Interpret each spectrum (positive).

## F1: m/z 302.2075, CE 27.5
69.071 (6, C5H9+), 75.056 (10, C2H7N2O+), 86.097 (100, C5H12N+), 132.102 (10, C6H14NO2+), 143.118 (74, C7H15N2O+), 149.060 (6, C9H9O2+), 150.063 (5), 171.113 (16, C8H15N2O2+), 177.055 (5), 178.058 (6)
ID: Ion C14H28N3O4+, likely [M+H]+ of C14H27N3O4; structure open. Estimated probability 0.98.
Possible structures for C14H27N3O4 [M+H]+ (probability): 17% Gly-Ile-Ile, CCC(C)C(NC(=O)C(NC(=O)CN)C(C)CC)C(=O)O; 5% Gly-Leu-Ile, CCC(C)C(NC(=O)C(CC(C)C)NC(=O)CN)C(=O)O; 4% Gly-Ile-Leu, CCC(C)C(NC(=O)CN)C(=O)NC(CC(C)C)C(=O)O; 74% other

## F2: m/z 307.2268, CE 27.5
55.055 (31, C4H7+), 57.034 (15, C3H5O+), 67.055 (72, C5H7+), 69.071 (27, C5H9+), 79.055 (35, C6H7+), 81.071 (100, C6H9+), 83.086 (13, C6H11+), 91.055 (22, C7H7+), 93.070 (33, C7H9+), 95.086 (60, C7H11+), 99.044 (15, C5H7O2+), 105.070 (17, C8H9+), 107.086 (19, C8H11+), 109.065 (20, C7H9O+), 109.102 (23, C8H13+), 119.086 (16, C9H11+), 121.101 (12, C9H13+), 131.086 (10, C10H11+), 133.101 (12, C10H13+), 219.174 (56, C15H23O+ (loss of C4H8O2)), 275.201 (22, C18H27O2+ (loss of CH4O)), 307.226 (12, C19H31O3+ (precursor))
ID: The ion is C19H31O3+. Estimated probability 1.00.

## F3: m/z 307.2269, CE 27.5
55.019 (7, C3H3O+), 55.055 (14, C4H7+), 67.055 (14, C5H7+), 69.071 (13, C5H9+), 79.055 (11, C6H7+), 81.071 (25, C6H9+), 83.086 (6, C6H11+), 91.055 (6, C7H7+), 93.071 (14, C7H9+), 95.050 (10, C6H7O+), 95.086 (17, C7H11+), 97.065 (9, C6H9O+), 105.071 (10, C8H9+), 107.086 (10, C8H11+), 109.065 (90, C7H9O+), 119.086 (8, C9H11+), 121.065 (6, C8H9O+), 121.101 (6, C9H13+), 165.128 (6, C11H17O+), 251.164 (25, C15H23O3+ (loss of C4H8)), 289.217 (17, C19H29O2+ (loss of H2O)), 307.227 (100, C19H31O3+ (precursor))
ID: The ion is C19H31O3+. Estimated probability 1.00.

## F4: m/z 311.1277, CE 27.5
105.070 (9, C8H9+), 122.037 (13, C7H6O2+•), 137.060 (100, C8H9O2+), 155.049 (8, C11H7O+), 161.060 (15, C10H9O2+), 187.076 (30, C12H11O2+), 189.070 (9, C15H9+), 190.078 (27, C15H10+•), 191.086 (57, C15H11+), 218.073 (15, C16H10O+•), 219.081 (66, C16H11O+ (loss of C3H8O3)), 220.088 (9), 235.076 (10, C16H11O2+ (loss of C3H8O2)), 236.083 (16, C16H12O2+•), 247.076 (28, C17H11O2+ (loss of C2H8O2)), 251.107 (85, C17H15O2+ (loss of C2H4O2)), 253.086 (9, C16H13O3+ (loss of C3H6O)), 264.079 (10, C17H12O3+•), 279.102 (65, C18H15O3+ (loss of CH4O)), 281.081 (9, C17H13O4+ (loss of C2H6)), 296.104 (12), 311.127 (78, C19H19O4+ (precursor))
ID: The ion is C19H19O4+. Estimated probability 1.00.

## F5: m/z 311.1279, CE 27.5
57.071 (9, C4H9+), 122.036 (12, C7H6O2+•), 137.060 (100, C8H9O2+), 155.049 (9, C11H7O+), 161.060 (12, C10H9O2+), 187.075 (22, C12H11O2+), 190.078 (28, C15H10+•), 191.086 (55, C15H11+), 207.081 (8, C15H11O+), 209.117 (25), 218.073 (14, C16H10O+•), 219.080 (65, C16H11O+ (loss of C3H8O3)), 235.075 (9, C16H11O2+ (loss of C3H8O2)), 236.083 (13, C16H12O2+•), 237.112 (21), 247.076 (26, C17H11O2+ (loss of C2H8O2)), 251.107 (97, C17H15O2+ (loss of C2H4O2)), 264.079 (10, C17H12O3+•), 279.102 (66, C18H15O3+ (loss of CH4O)), 281.081 (8, C17H13O4+ (loss of C2H6)), 296.105 (10), 311.128 (53, C19H19O4+ (precursor))
ID: The ion is C19H19O4+. Estimated probability 1.00.

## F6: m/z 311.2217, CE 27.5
55.055 (90, C4H7+), 67.055 (39, C5H7+), 69.071 (19, C5H9+), 71.086 (26, C5H11+), 79.055 (39, C6H7+), 81.034 (31, C5H5O+), 81.071 (50, C6H9+), 83.050 (20, C5H7O+), 83.086 (58, C6H11+), 91.055 (28, C7H7+), 93.070 (29, C7H9+), 95.050 (41, C6H7O+), 95.086 (21, C7H11+), 97.102 (43, C7H13+), 99.081 (20, C6H11O+), 107.086 (30, C8H11+), 109.102 (19, C8H13+), 125.096 (35, C8H13O+), 163.112 (57, C11H15O+), 195.138 (22, C12H19O2+), 275.201 (23, C18H27O2+ (loss of 2 H2O)), 293.211 (100, C18H29O3+ (loss of H2O))
ID: The ion is C18H31O4+. Estimated probability 1.00.
Possible structures for C18H30O4 [M+H]+ (probability): 16% Sterebin A, CC(=O)C=CC1C(C)(O)C(O)C(O)C2C(C)(C)CCCC21C; 4% 12-[(Z)-1-hydroxyhex-3-enoxy]dodeca-9,11-dienoic acid, CCC=CCC(O)OC=CC=CCCCCCCCC(=O)O; 80% other

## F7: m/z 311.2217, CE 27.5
55.055 (9, C4H7+), 57.071 (9, C4H9+), 67.055 (58, C5H7+), 69.071 (10, C5H9+), 79.055 (14, C6H7+), 81.071 (28, C6H9+), 91.055 (7, C7H7+), 93.070 (15, C7H9+), 95.086 (100, C7H11+), 97.065 (6, C6H9O+), 105.070 (7, C8H9+), 107.086 (11, C8H11+), 109.102 (28, C8H13+), 121.101 (11, C9H13+), 123.081 (7, C8H11O+), 135.117 (7, C10H15+), 141.091 (11, C8H13O2+), 159.102 (38, C8H15O3+), 209.117 (22, C12H17O3+), 237.112 (18), 265.217 (10, C17H29O2+ (loss of CH2O2)), 293.211 (9, C18H29O3+ (loss of H2O))
ID: The ion is C18H31O4+. Estimated probability 1.00.

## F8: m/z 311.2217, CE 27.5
55.055 (37, C4H7+), 57.071 (36, C4H9+), 67.055 (88, C5H7+), 71.086 (55, C5H11+), 79.055 (42, C6H7+), 81.071 (55, C6H9+), 83.050 (52, C5H7O+), 91.055 (42, C7H7+), 93.071 (55, C7H9+), 95.086 (61, C7H11+), 99.081 (38, C6H11O+), 107.086 (26, C8H11+), 109.102 (71, C8H13+), 119.086 (28, C9H11+), 137.060 (28, C8H9O2+), 139.112 (77, C9H15O+), 151.112 (26, C10H15O+), 173.117 (30, C9H17O3+), 209.117 (89, C12H17O3+), 237.112 (58), 275.201 (33, C18H27O2+ (loss of 2 H2O)), 293.211 (100, C18H29O3+ (loss of H2O))
ID: The ion is C18H31O4+. Estimated probability 1.00.

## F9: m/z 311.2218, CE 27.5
55.055 (38, C4H7+), 67.055 (83, C5H7+), 69.071 (29, C5H9+), 79.055 (48, C6H7+), 81.071 (91, C6H9+), 83.086 (21, C6H11+), 91.055 (45, C7H7+), 93.070 (56, C7H9+), 95.050 (19, C6H7O+), 95.086 (57, C7H11+), 97.065 (20, C6H9O+), 105.070 (52, C8H9+), 107.086 (39, C8H11+), 109.102 (36, C8H13+), 119.086 (42, C9H11+), 121.101 (30, C9H13+), 131.086 (21, C10H11+), 133.101 (43, C10H13+), 145.101 (24, C11H13+), 147.117 (24, C11H15+), 275.201 (100, C18H27O2+ (loss of 2 H2O)), 293.209 (26)
ID: The ion is C18H31O4+. Class: Fatty Acyls. Estimated probability 1.00.

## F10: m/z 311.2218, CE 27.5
55.019 (7, C3H3O+), 55.055 (10, C4H7+), 57.071 (11, C4H9+), 67.055 (38, C5H7+), 69.071 (13, C5H9+), 79.055 (19, C6H7+), 81.034 (9, C5H5O+), 81.071 (27, C6H9+), 83.050 (8, C5H7O+), 91.055 (13, C7H7+), 93.071 (20, C7H9+), 95.086 (100, C7H11+), 97.065 (8, C6H9O+), 105.070 (8, C8H9+), 107.086 (10, C8H11+), 109.102 (11, C8H13+), 121.101 (6, C9H13+), 141.091 (9, C8H13O2+), 159.102 (39, C8H15O3+), 209.117 (21, C12H17O3+), 237.112 (18), 265.216 (68, C17H29O2+ (loss of CH2O2))
ID: The ion is C18H31O4+. Estimated probability 1.00.

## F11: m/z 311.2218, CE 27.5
55.055 (19, C4H7+), 57.034 (29, C3H5O+), 57.071 (35, C4H9+), 67.055 (47, C5H7+), 69.071 (18, C5H9+), 79.055 (33, C6H7+), 81.071 (66, C6H9+), 91.055 (20, C7H7+), 93.070 (44, C7H9+), 95.086 (63, C7H11+), 105.070 (17, C8H9+), 107.086 (29, C8H11+), 109.102 (41, C8H13+), 111.045 (22, C6H7O2+), 121.101 (32, C9H13+), 135.117 (20, C10H15+), 153.055 (15, C8H9O3+), 209.117 (100, C12H17O3+), 237.112 (69), 255.123 (18), 277.216 (17), 293.214 (18)
ID: The ion is C18H31O4+. Estimated probability 1.00.

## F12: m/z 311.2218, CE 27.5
55.055 (79, C4H7+), 67.055 (41, C5H7+), 69.071 (20, C5H9+), 71.086 (24, C5H11+), 79.055 (34, C6H7+), 81.034 (19, C5H5O+), 81.071 (52, C6H9+), 83.050 (20, C5H7O+), 83.086 (47, C6H11+), 91.055 (21, C7H7+), 93.071 (27, C7H9+), 95.050 (45, C6H7O+), 95.086 (20, C7H11+), 97.102 (48, C7H13+), 99.081 (21, C6H11O+), 107.086 (37, C8H11+), 109.102 (21, C8H13+), 125.096 (28, C8H13O+), 163.112 (49, C11H15O+), 189.113 (19, C9H17O4+), 275.201 (29, C18H27O2+ (loss of 2 H2O)), 293.211 (100, C18H29O3+ (loss of H2O))
ID: The ion is C18H31O4+. Estimated probability 1.00.

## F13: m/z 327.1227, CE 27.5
79.055 (7, C6H7+), 91.055 (9, C7H7+), 98.985 (9), 103.055 (13, C8H7+), 105.070 (11, C8H9+), 107.050 (6, C7H7O+), 119.049 (6, C8H7O+), 122.036 (9), 131.049 (14, C9H7O+), 133.065 (25, C9H9O+), 135.081 (6, C9H11O+), 137.060 (100, C8H9O2+), 145.065 (10, C10H9O+), 147.044 (16, C9H7O2+), 151.075 (8, C9H11O2+), 161.060 (40, C10H9O2+), 163.075 (27, C10H11O2+), 167.071 (10, C9H11O3+), 173.060 (14, C11H9O2+), 249.091 (7, C17H13O2+ (loss of C2H6O3)), 295.097 (10, C18H15O4+ (loss of CH4O)), 327.123 (16, C19H19O5+ (precursor))
ID: The ion is C19H19O5+. Estimated probability 1.00.

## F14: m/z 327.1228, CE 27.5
55.019 (24, C3H3O+), 65.039 (15, C5H5+), 91.055 (16, C7H7+), 98.985 (96), 111.044 (20, C6H7O2+), 115.055 (27, C9H7+), 125.060 (18, C7H9O2+), 137.060 (100, C8H9O2+), 143.049 (17, C10H7O+), 153.055 (17, C8H9O3+), 175.075 (24, C11H11O2+), 189.070 (15, C15H9+), 203.070 (24, C12H11O3+), 207.080 (15, C15H11O+), 234.068 (29, C16H10O2+•), 235.075 (15, C16H11O2+ (loss of C3H8O3)), 249.091 (30, C17H13O2+ (loss of C2H6O3)), 267.102 (20, C17H15O3+ (loss of C2H4O2)), 277.086 (50, C18H13O3+ (loss of CH6O2)), 294.088 (21), 309.112 (28, C19H17O4+ (loss of H2O)), 327.123 (27, C19H19O5+ (precursor))
ID: The ion is C19H19O5+. Estimated probability 1.00.

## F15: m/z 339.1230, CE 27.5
137.060 (71, C8H9O2+), 161.060 (37, C10H9O2+), 165.055 (52, C9H9O3+), 191.086 (22, C15H11+), 218.073 (44, C16H10O+•), 219.080 (48, C16H11O+), 229.064 (23, C17H9O+), 235.075 (33, C16H11O2+), 246.068 (48, C17H10O2+•), 247.075 (50, C17H11O2+ (loss of C3H8O3)), 261.091 (85, C18H13O2+ (loss of C2H6O3)), 263.070 (29, C17H11O3+ (loss of C3H8O2)), 264.078 (24, C17H12O3+•), 274.062 (38, C18H10O3+•), 275.070 (28, C18H11O3+ (loss of C2H8O2)), 279.101 (34), 289.086 (93, C19H13O3+ (loss of CH6O2)), 290.093 (25), 306.089 (32, C19H14O4+•), 307.096 (96, C19H15O4+ (loss of CH4O)), 321.112 (100, C20H17O4+ (loss of H2O)), 339.123 (87, C20H19O5+ (precursor))
ID: The ion is C20H19O5+. Estimated probability 1.00.

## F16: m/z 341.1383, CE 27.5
86.097 (10), 91.054 (12, C7H7+), 105.070 (12, C8H9+), 119.049 (11, C8H7O+), 131.049 (10, C9H7O+), 133.065 (9, C9H9O+), 137.060 (100, C8H9O2+), 147.044 (25, C9H7O2+), 161.060 (28, C10H9O2+), 162.068 (21, C10H10O2+•), 175.075 (35, C11H11O2+), 187.075 (18, C12H11O2+), 203.085 (9, C16H11+), 219.081 (14, C16H11O+), 231.080 (11, C17H11O+), 251.107 (10, C17H15O2+ (loss of C3H6O3)), 279.101 (10), 291.102 (16, C19H15O3+ (loss of CH6O2)), 309.112 (19), 311.127 (13), 323.128 (21), 341.138 (30, C20H21O5+ (precursor))
ID: The ion is C20H21O5+. Estimated probability 1.00.

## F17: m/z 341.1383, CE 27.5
81.071 (23, C6H9+), 91.055 (27, C7H7+), 105.070 (33, C8H9+), 107.050 (34, C7H7O+), 129.070 (60, C10H9+), 137.060 (60, C8H9O2+), 147.044 (35, C9H7O2+), 150.068 (32, C9H10O2+•), 159.080 (42, C11H11O+), 161.060 (44, C10H9O2+), 162.068 (58, C10H10O2+•), 167.070 (78, C9H11O3+), 187.075 (100, C12H11O2+), 203.085 (24, C16H11+), 206.072 (28, C15H10O+•), 221.096 (34, C16H13O+), 234.068 (33, C16H10O2+•), 249.091 (60, C17H13O2+ (loss of C3H8O3)), 277.086 (31, C18H13O3+ (loss of C2H8O2)), 281.117 (95, C18H17O3+ (loss of C2H4O2)), 309.112 (100, C19H17O4+ (loss of CH4O)), 341.138 (90, C20H21O5+ (precursor))
ID: The ion is C20H21O5+. Estimated probability 1.00.

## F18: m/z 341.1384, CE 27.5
137.060 (100, C8H9O2+), 175.075 (19, C11H11O2+), 187.075 (34, C12H11O2+), 189.091 (12, C12H13O2+), 203.086 (13, C16H11+), 211.075 (21, C14H11O2+), 217.086 (16, C13H13O3+), 231.080 (14, C17H11O+), 239.070 (16, C15H11O3+), 240.078 (14, C15H12O3+•), 248.083 (20, C17H12O2+•), 256.073 (9), 263.107 (19, C18H15O2+ (loss of C2H6O3)), 270.089 (12, C16H14O4+•), 271.096 (43, C16H15O4+ (loss of C4H6O)), 276.078 (10, C18H12O3+•), 279.102 (10, C18H15O3+ (loss of C2H6O2)), 283.096 (10), 291.101 (55, C19H15O3+ (loss of CH6O2)), 311.128 (10, C19H19O4+ (loss of CH2O)), 323.127 (28), 341.138 (21, C20H21O5+ (precursor))
ID: The ion is C20H21O5+. Estimated probability 1.00.

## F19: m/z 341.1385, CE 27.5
79.055 (22, C6H7+), 91.055 (22, C7H7+), 105.070 (25, C8H9+), 129.070 (36, C10H9+), 131.049 (20, C9H7O+), 137.060 (100, C8H9O2+), 147.044 (18, C9H7O2+), 159.080 (20, C11H11O+), 161.060 (42, C10H9O2+), 162.067 (24, C10H10O2+•), 167.071 (32, C9H11O3+), 175.075 (28, C11H11O2+), 187.075 (73, C12H11O2+), 231.080 (19, C17H11O+), 234.067 (18, C16H10O2+•), 249.091 (26, C17H13O2+ (loss of C3H8O3)), 277.086 (18, C18H13O3+ (loss of C2H8O2)), 281.117 (42, C18H17O3+ (loss of C2H4O2)), 291.101 (19), 309.112 (63), 323.127 (23), 341.141 (43, C20H21O5+ (precursor))
ID: The ion is C20H21O5+. Estimated probability 1.00.

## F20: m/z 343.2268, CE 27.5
67.055 (35, C5H7+), 71.050 (26), 79.055 (32, C6H7+), 81.071 (34, C6H9+), 91.055 (47, C7H7+), 93.071 (92, C7H9+), 95.050 (63, C6H7O+), 95.086 (98, C7H11+), 105.070 (97, C8H9+), 107.086 (63, C8H11+), 117.070 (42, C9H9+), 119.086 (44, C9H11+), 121.065 (23, C8H9O+), 121.102 (23, C9H13+), 123.081 (34, C8H11O+), 130.078 (19, C10H10+•), 135.081 (34, C9H11O+), 145.101 (100, C11H13+), 151.076 (57, C9H11O2+), 163.112 (72, C11H15O+), 221.153 (35), 343.227 (91, C22H31O3+ (precursor))
ID: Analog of Tibolone (C#CC1(O)CCC2C3C(C)CC4=C(CCC(=O)C4)C3CCC21C); mass difference +30.0106, +CH2O. Ion C22H31O3+, neutral C22H30O3. The link is tentative.

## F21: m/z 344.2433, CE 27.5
55.055 (48, C4H7+), 67.055 (92, C5H7+), 69.034 (42, C4H5O+), 69.071 (64, C5H9+), 69.889 (47), 69.892 (70), 71.050 (37, C4H7O+), 79.055 (100, C6H7+), 81.034 (48, C5H5O+), 81.071 (73, C6H9+), 85.029 (36, C4H5O2+), 91.055 (46, C7H7+), 93.071 (62, C7H9+), 95.050 (45, C6H7O+), 95.086 (46, C7H11+), 97.066 (60, C6H9O+), 105.071 (67, C8H9+), 107.086 (52, C8H11+), 109.065 (41, C7H9O+), 127.039 (33, C6H7O3+), 131.086 (40, C10H11+), 145.101 (49, C11H13+)
ID: Ion C18H34NO5+, likely [M+NH4]+ of C18H30O5; structure open. Estimated probability 0.92.

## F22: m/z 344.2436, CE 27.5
55.055 (54, C4H7+), 67.055 (73, C5H7+), 69.034 (31, C4H5O+), 69.071 (45, C5H9+), 79.055 (91, C6H7+), 81.034 (30, C5H5O+), 81.071 (75, C6H9+), 83.086 (34, C6H11+), 91.055 (58, C7H7+), 93.071 (100, C7H9+), 95.050 (39, C6H7O+), 95.086 (38, C7H11+), 97.102 (34, C7H13+), 105.070 (44, C8H9+), 107.086 (40, C8H11+), 109.065 (47, C7H9O+), 119.086 (30, C9H11+), 121.102 (51, C9H13+), 125.097 (35, C8H13O+), 135.117 (26, C10H15+), 145.101 (27, C11H13+), 157.102 (26, C12H13+)
ID: The ion is C18H34NO5+. Estimated probability 1.00.

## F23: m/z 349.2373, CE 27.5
55.055 (31, C4H7+), 57.034 (47, C3H5O+), 67.055 (60, C5H7+), 79.055 (87, C6H7+), 81.071 (82, C6H9+), 91.055 (87, C7H7+), 93.070 (66, C7H9+), 95.086 (46, C7H11+), 105.070 (100, C8H9+), 107.086 (61, C8H11+), 117.070 (29, C9H9+), 119.086 (72, C9H11+), 121.101 (25, C9H13+), 131.086 (45, C10H11+), 133.101 (48, C10H13+), 145.101 (65, C11H13+), 147.117 (38, C11H15+), 159.117 (46, C12H15+), 219.174 (35, C15H23O+), 257.190 (47, C18H25O+ (loss of C3H8O3)), 275.201 (71, C18H27O2+ (loss of C3H6O2)), 349.238 (89, C21H33O4+ (precursor))
ID: The ion is C21H33O4+. Estimated probability 1.00.

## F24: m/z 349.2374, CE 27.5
55.055 (49, C4H7+), 67.055 (73, C5H7+), 69.071 (34, C5H9+), 79.055 (100, C6H7+), 81.071 (77, C6H9+), 83.050 (23, C5H7O+), 91.055 (66, C7H7+), 93.070 (64, C7H9+), 95.086 (47, C7H11+), 105.070 (60, C8H9+), 107.050 (41, C7H7O+), 107.086 (56, C8H11+), 109.102 (21, C8H13+), 117.070 (20, C9H9+), 119.086 (41, C9H11+), 121.102 (22, C9H13+), 131.086 (27, C10H11+), 133.101 (45, C10H13+), 145.101 (22, C11H13+), 149.096 (39, C10H13O+), 275.201 (50, C18H27O2+ (loss of C3H6O2)), 349.238 (30, C21H33O4+ (precursor))
ID: The ion is C21H33O4+. Estimated probability 1.00.
Possible structures for C21H34O5 [M+H-H2O]+ (probability): 38% CCC=CCC1C(=O)C=CC1CCCCCCCC(=O)OCC(O)CO; 62% other

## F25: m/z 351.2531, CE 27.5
55.055 (25, C4H7+), 57.034 (22, C3H5O+), 67.055 (67, C5H7+), 69.071 (22, C5H9+), 71.086 (56, C5H11+), 79.055 (58, C6H7+), 81.071 (66, C6H9+), 91.055 (40, C7H7+), 93.070 (81, C7H9+), 95.086 (48, C7H11+), 99.081 (38, C6H11O+), 105.070 (28, C8H9+), 107.086 (43, C8H11+), 109.102 (23, C8H13+), 119.086 (24, C9H11+), 121.101 (34, C9H13+), 133.101 (23, C10H13+), 135.117 (42, C10H15+), 151.112 (20, C10H15O+), 179.143 (100, C12H19O+), 277.216 (38, C18H29O2+ (loss of C3H6O2)), 351.253 (42, C21H35O4+ (precursor))
ID: The ion is C21H35O4+. Estimated probability 1.00.

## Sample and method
Source given for the study: Platycodon grandiflorus
Acquired on: Q Exactive
Title: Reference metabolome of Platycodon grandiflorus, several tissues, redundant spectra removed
